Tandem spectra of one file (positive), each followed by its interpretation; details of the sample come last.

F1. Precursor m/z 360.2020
++++ > 50 %: m/z 120.081,166.086 [C9H12NO2+ (C8H18O5 lost)],195.123 [C8H19O5+ (C9H11NO2 lost)]
+++ 20–50 %: m/z 89.060 [C4H9O2+],133.086 [C6H13O3+]
++ 5–20 %: m/z 102.091,103.853,151.097 [C6H15O4+]
Assignment: Precursor ion composition C17H30NO7+; no structure assigned. tR 30 s.

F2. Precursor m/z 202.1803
++++ > 50 %: m/z 102.091 [C5H12NO+ (C6H12O lost)],202.180 [C11H24NO2+ (precursor)]
++ 5–20 %: m/z 62.060 [C2H8NO+ (C9H16O lost)]
+ ≤ 5 %: m/z 85.065 [C5H9O+ (C6H15NO lost)],123.117 [C9H15+ (C2H9NO2 lost)]
Assignment: Level 2: 4-Hydroxy-1-(2-hydroxyethyl)-2,2,6,6-tetramethylpiperidine | C11H23NO2 | [M+H]+ | CC1(C)CC(O)CC(C)(C)N1CCO. tR 20 s.

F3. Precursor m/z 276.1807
++++ > 50 %: m/z 88.076 [C4H10NO+ (C9H16O4 lost)],106.086 [C4H12NO2+ (C9H14O3 lost)]
+++ 20–50 %: m/z 215.128 [C11H19O4+ (C2H7NO lost)],241.144 [C13H21O4+ (H2O + NH3 lost)],258.171 [C13H24NO4+ (H2O lost)]
++ 5–20 %: m/z 70.066 [C4H8N+],95.049 [C6H7O+ (C7H19NO4 lost)],97.065 [C6H9O+ (C7H17NO4 lost)],99.044 [C5H7O2+ (C8H19NO3 lost)],125.096 [C8H13O+ (C5H13NO4 lost)],127.112 [C8H15O+ (C5H11NO4 lost)],139.076 [C8H11O2+ (C5H15NO3 lost)],153.090,205.123 [C13H17O2+ (H9NO3 lost)],223.134 [C13H19O3+ (2 H2O + NH3 lost)],240.160 [C13H22NO3+ (2 H2O lost)],241.108,259.155,276.183 [C13H26NO5+ (precursor)]
+ ≤ 5 %: m/z 107.086 [C8H11+ (C5H15NO5 lost)],181.086 [C10H13O3+ (C3H13NO2 lost)],195.137 [C12H19O2+ (CH7NO3 lost)]
Assignment: Ion C13H26NO5+, likely [M+H]+ of C13H25NO5; structure open. (p = 0.95). tR 153 s.
Possible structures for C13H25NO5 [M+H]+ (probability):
  O=C(O)CCCCCCCC(=O)OCCNCCO (in silico) 0.19
  O=C(O)CCCCCCCC(=O)N(CCO)CCO (in silico) 0.05
  not listed 0.76

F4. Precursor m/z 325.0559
++++ > 50 %: m/z 85.029 [C4H5O2+]
+++ 20–50 %: m/z 97.029 [C5H5O2+],127.039 [C6H7O3+ (C8H6O6 lost)],145.050 [C6H9O4+ (C8H4O5 lost)]
++ 5–20 %: m/z 57.034 [C3H5O+],61.029 [C2H5O2+],69.034 [C4H5O+],73.029 [C3H5O2+],91.039 [C3H7O3+],109.029 [C6H5O2+],158.997,163.060,170.997,174.991,265.023
+ ≤ 5 %: m/z 98.975
Assignment: Level 4: C14H13O9+. tR 19 s.

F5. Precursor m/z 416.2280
++++ > 50 %: m/z 123.117 [C9H15+],202.107 [C9H16NO4+],216.123 [C10H18NO4+]
+++ 20–50 %: m/z 145.049 [C6H9O4+],159.065 [C7H11O4+],416.228 [C20H34NO8+ (precursor)]
++ 5–20 %: m/z 81.070 [C6H9+],84.081 [C5H10N+],89.060 [C4H9O2+],99.044 [C5H7O2+],102.092 [C5H12NO+],115.039 [C5H7O3+],117.054 [C5H9O3+],133.086 [C6H13O3+],219.102 [C13H15O3+ (C7H19NO5 lost)]
+ ≤ 5 %: m/z 327.202 [C14H31O8+ (C6H3N lost)]
Assignment: Ion C20H34NO8+, likely [M+H]+ of C20H33NO8; structure open. (p = 0.95). tR 149 s.

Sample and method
Species: Homo sapiens
Instrument: Q Exactive
Material: skin swab
Data set: Pharm vs Control Skin study
